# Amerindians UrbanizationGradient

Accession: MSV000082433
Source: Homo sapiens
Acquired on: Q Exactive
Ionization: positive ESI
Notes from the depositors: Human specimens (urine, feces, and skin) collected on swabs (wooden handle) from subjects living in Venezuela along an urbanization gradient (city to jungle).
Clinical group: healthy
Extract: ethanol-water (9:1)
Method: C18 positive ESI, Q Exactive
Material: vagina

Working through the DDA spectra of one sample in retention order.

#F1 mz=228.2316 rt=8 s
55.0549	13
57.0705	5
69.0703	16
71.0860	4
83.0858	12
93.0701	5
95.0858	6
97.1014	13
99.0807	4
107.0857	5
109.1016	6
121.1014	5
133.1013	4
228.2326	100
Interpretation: Composition C14H30NO+; not identified further. Estimated probability 0.95.
Annotated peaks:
55.0549 C4H7+
57.0705 C4H9+
69.0703 C5H9+
71.0860 C5H11+
83.0858 C6H11+
93.0701 C7H9+
95.0858 C7H11+
97.1014 C7H13+
99.0807 C6H11O+
107.0857 C8H11+
109.1016 C8H13+
228.2326 C14H30NO+ (precursor)

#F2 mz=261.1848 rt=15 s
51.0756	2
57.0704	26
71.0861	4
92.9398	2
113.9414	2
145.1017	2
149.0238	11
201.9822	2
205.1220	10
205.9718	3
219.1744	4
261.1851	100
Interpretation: Composition C17H25O2+; not identified further. Estimated probability 0.97.
Annotated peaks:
57.0704 C4H9+
71.0861 C5H11+
145.1017 C11H13+
205.1220 C13H17O2+ (loss of C4H8)
219.1744 C15H23O+ (loss of C2H2O)
261.1851 C17H25O2+ (precursor)

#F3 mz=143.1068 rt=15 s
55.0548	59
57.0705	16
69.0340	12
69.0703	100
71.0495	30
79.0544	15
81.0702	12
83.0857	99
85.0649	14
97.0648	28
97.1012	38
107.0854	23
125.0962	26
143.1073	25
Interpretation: Likely formula C8H14O2 ([M+H]+, ion C8H15O2+). Estimated probability 0.81.
Ranked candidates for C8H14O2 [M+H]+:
0.10 CCCC1CCCC(=O)O1
0.90 something else
Annotated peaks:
55.0548 C4H7+ (loss of C4H8O2)
57.0705 C4H9+ (loss of C4H6O2)
69.0340 C4H5O+ (loss of C4H10O)
69.0703 C5H9+ (loss of C3H6O2)
71.0495 C4H7O+ (loss of C4H8O)
79.0544 C6H7+ (loss of C2H8O2)
81.0702 C6H9+ (loss of C2H6O2)
83.0857 C6H11+ (loss of C2H4O2)
85.0649 C5H9O+ (loss of C3H6O)
97.0648 C6H9O+ (loss of C2H6O)
97.1012 C7H13+ (loss of CH2O2)
107.0854 C8H11+ (loss of 2 H2O)
143.1073 C8H15O2+ (precursor)
